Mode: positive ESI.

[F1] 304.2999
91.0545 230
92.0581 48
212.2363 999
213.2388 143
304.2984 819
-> [M]+ of C21H38N: Benzododecinium, CCCCCCCCCCCC[N+](C)(C)Cc1ccccc1, or an isomer much like it. Class: Benzene and substituted derivatives. Elutes at 7.7 min.
Peak assignments: m/z 304.2984 precursor; m/z 212.2363 C14H30N+; m/z 91.0545 C7H7+
Chance of each structure for C21H38N [M]+: Benzododecinium, CCCCCCCCCCCC[N+](C)(C)Cc1ccccc1 (0.97); other (0.03)

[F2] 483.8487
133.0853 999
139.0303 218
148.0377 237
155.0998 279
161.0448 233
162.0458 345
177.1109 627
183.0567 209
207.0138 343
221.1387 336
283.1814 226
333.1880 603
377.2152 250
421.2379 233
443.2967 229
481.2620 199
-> Unknown. Elutes at 8.9 min.

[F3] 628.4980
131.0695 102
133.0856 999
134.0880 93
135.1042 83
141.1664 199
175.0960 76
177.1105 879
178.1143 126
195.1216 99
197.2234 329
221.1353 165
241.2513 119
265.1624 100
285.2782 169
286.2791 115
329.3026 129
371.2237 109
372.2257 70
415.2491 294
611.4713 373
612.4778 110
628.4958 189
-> Likely formula C32H66O10 ([M+NH4]+, ion C32H70NO10+). Class: Organooxygen compounds. Elutes at 9.6 min.
Peak assignments: m/z 628.4958 precursor; m/z 611.4713 C32H67O10+; m/z 415.2491 C18H39O10+; m/z 372.2257 C15H34NO9+; m/z 371.2237 C16H35O9+; m/z 329.3026 C20H41O3+; m/z 285.2782 C18H37O2+; m/z 265.1624 C12H25O6+; m/z 241.2513 C16H33O+; m/z 195.1216 C8H19O5+; m/z 175.0960 C8H15O4+; m/z 131.0695 C6H11O3+
Chance of each structure for C32H66O10 [M+NH4]+: CCCCCCCCCCCCCCOCCOCCOCCOCCOCCOCCOCCOCCOCCO (0.49); other (0.51)

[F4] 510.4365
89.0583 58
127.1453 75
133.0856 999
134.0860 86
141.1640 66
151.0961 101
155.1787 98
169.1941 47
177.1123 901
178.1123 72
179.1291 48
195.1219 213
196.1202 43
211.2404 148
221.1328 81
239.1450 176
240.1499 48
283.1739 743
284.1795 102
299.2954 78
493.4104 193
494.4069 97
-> Likely formula C27H56O7 ([M+NH4]+, ion C27H60NO7+). Class: Organooxygen compounds. Elutes at 10.1 min.
Peak assignments: m/z 494.4069 C26H56NO7+; m/z 493.4104 C27H57O7+; m/z 283.1739 C12H27O7+; m/z 211.2404 C15H31+; m/z 195.1219 C8H19O5+; m/z 179.1291 C8H19O4+; m/z 169.1941 C12H25+; m/z 155.1787 C11H23+; m/z 151.0961 C6H15O4+; m/z 141.1640 C10H21+
Chance of each structure for C27H56O7 [M+NH4]+: CCCCCCCCCCCCCCCOCCOCCOCCOCCOCCOCCO (0.45); other (0.55)

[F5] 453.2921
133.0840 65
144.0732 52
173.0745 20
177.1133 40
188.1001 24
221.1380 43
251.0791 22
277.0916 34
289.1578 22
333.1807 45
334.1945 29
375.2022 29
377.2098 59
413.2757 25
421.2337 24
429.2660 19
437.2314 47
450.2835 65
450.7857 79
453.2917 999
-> Unassigned. Elutes at 9.0 min.

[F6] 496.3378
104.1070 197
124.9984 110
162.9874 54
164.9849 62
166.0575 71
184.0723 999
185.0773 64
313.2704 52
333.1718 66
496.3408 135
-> [M+H]+ of LPC 16:0, C24H50NO7P (rule-based lipid annotation). Elutes at 7.9 min.
Peak assignments: m/z 496.3408 precursor; m/z 313.2704 C19H37O3+; m/z 184.0723 C5H15NO4P+; m/z 124.9984 C2H6O4P+; m/z 104.1070 C5H14NO+

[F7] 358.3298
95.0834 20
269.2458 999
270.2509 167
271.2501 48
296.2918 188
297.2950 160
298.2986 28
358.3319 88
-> Ion formula C21H44NO3+; adduct and structure open. Class: Fatty Acyls. Elutes at 7.9 min.
Peak assignments: m/z 358.3319 precursor; m/z 296.2918 C19H38NO+; m/z 269.2458 C17H33O2+

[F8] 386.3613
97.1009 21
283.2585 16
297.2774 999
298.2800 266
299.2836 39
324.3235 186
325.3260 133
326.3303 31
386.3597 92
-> Ion formula C23H48NO3+; adduct and structure open. Elutes at 8.6 min.
Peak assignments: m/z 386.3597 precursor; m/z 324.3235 C21H42NO+; m/z 297.2774 C19H37O2+

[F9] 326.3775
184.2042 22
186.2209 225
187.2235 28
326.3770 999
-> [M]+ of C22H48N: Didecyl-dimethylammonium, CCCCCCCCCC[N+](C)(C)CCCCCCCCCC, or an isomer much like it. Class: Organonitrogen compounds. Elutes at 8.8 min.
Peak assignments: m/z 326.3770 precursor; m/z 186.2209 C12H28N+; m/z 184.2042 C12H26N+
Chance of each structure for C22H48N [M]+: Didecyl-dimethylammonium, CCCCCCCCCC[N+](C)(C)CCCCCCCCCC (0.96); other (0.04)

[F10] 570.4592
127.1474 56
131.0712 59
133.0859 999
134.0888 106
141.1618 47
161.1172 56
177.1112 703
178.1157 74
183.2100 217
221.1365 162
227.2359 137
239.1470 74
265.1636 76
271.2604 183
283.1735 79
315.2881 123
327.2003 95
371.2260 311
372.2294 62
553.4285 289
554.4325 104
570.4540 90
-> Likely formula C29H60O9 ([M+NH4]+, ion C29H64NO9+). Class: Organooxygen compounds. Elutes at 9.2 min.
Peak assignments: m/z 570.4540 precursor; m/z 553.4285 C29H61O9+; m/z 371.2260 C16H35O9+; m/z 327.2003 C14H31O8+; m/z 283.1735 C12H27O7+; m/z 271.2604 C17H35O2+; m/z 265.1636 C12H25O6+; m/z 239.1470 C10H23O6+; m/z 227.2359 C15H31O+; m/z 221.1365 C10H21O5+; m/z 183.2100 C13H27+; m/z 161.1172 C8H17O3+; m/z 141.1618 C10H21+; m/z 131.0712 C6H11O3+; m/z 127.1474 C9H19+
Chance of each structure for C29H60O9 [M+NH4]+: CCCCCCCCCCCCCOCCOCCOCCOCCOCCOCCOCCOCCO (0.33); CC(C)CCCCCCCCCCOCCOCCOCCOCCOCCOCCOCCOCCO (0.07); other (0.60)

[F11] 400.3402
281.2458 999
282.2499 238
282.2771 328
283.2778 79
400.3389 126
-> Likely formula C23H46NO4 ([M]+, ion C23H46NO4+). Elutes at 7.7 min.
Peak assignments: m/z 400.3389 precursor; m/z 282.2771 C18H36NO+; m/z 281.2458 C18H33O2+
Chance of each structure for C23H46NO4 [M]+: CCCCCCC=CCCCCCCCC(=O)OCC[N+](C)(CCO)CCO (0.25); 2-[(3S)-3-acetyloxyhexadecanoyl]oxyethyl-trimethylazanium, CCCCCCCCCCCCCC(CC(=O)OCC[N+](C)(C)C)OC(C)=O (0.09); other (0.66)

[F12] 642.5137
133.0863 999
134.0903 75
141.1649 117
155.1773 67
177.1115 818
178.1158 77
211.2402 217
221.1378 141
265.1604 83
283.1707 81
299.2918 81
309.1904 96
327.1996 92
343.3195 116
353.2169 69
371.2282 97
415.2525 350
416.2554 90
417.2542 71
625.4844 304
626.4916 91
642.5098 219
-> Likely formula C33H68O10 ([M+NH4]+, ion C33H72NO10+). Elutes at 10.0 min.
Peak assignments: m/z 642.5098 precursor; m/z 625.4844 C33H69O10+; m/z 415.2525 C18H39O10+; m/z 371.2282 C16H35O9+; m/z 353.2169 C16H33O8+; m/z 343.3195 C21H43O3+; m/z 327.1996 C14H31O8+; m/z 309.1904 C14H29O7+; m/z 299.2918 C19H39O2+; m/z 283.1707 C19H23O2+; m/z 265.1604 C19H21O+; m/z 221.1378 C10H21O5+; m/z 211.2402 C15H31+; m/z 141.1649 C10H21+
Chance of each structure for C33H68O10 [M+NH4]+: CCCCCCCCCCCCCCCOCCOCCOCCOCCOCCOCCOCCOCCOCCO (0.45); other (0.55)

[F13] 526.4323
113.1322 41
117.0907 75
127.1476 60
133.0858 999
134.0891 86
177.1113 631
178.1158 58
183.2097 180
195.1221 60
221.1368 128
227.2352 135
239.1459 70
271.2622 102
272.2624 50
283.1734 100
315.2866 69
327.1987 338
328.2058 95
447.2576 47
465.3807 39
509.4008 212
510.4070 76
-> Likely formula C27H56O8 ([M+NH4]+, ion C27H60NO8+). Class: Organooxygen compounds. Elutes at 9.2 min.
Peak assignments: m/z 509.4008 C27H57O8+; m/z 327.1987 C14H31O8+; m/z 283.1734 C12H27O7+; m/z 271.2622 C17H35O2+; m/z 239.1459 C10H23O6+; m/z 227.2352 C15H31O+; m/z 195.1221 C8H19O5+; m/z 183.2097 C13H27+; m/z 127.1476 C9H19+; m/z 117.0907 C6H13O2+; m/z 113.1322 C8H17+
Chance of each structure for C27H56O8 [M+NH4]+: CCCCCCCCCCCCCOCCOCCOCCOCCOCCOCCOCCO (0.23); CC(C)CCCCCCCCCCOCCOCCOCCOCCOCCOCCOCCO (0.15); other (0.62)

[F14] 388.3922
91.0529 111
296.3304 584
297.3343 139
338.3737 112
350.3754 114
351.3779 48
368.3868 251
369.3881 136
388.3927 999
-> [M]+ of C27H50N: N-Benzyldimethylstearyl ammonium, CCCCCCCCCCCCCCCCCC[N+](C)(C)Cc1ccccc1, or an isomer much like it. Class: Benzene and substituted derivatives. Elutes at 9.9 min.
Peak assignments: m/z 388.3927 precursor; m/z 350.3754 C24H48N+; m/z 296.3304 C20H42N+; m/z 91.0529 C7H7+
Chance of each structure for C27H50N [M]+: N-Benzyldimethylstearyl ammonium, CCCCCCCCCCCCCCCCCC[N+](C)(C)Cc1ccccc1 (0.99); other (0.01)

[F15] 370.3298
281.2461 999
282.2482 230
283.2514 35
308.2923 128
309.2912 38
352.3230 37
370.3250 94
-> Ion formula C22H44NO3+; adduct and structure open. Elutes at 7.8 min.
Peak assignments: m/z 308.2923 C20H38NO+; m/z 281.2461 C18H33O2+

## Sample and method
Source given for the study: Homo sapiens
Acquired on: maXis
Health: no asthma
Material: child mattress dust
Dataset: Mattress Dust
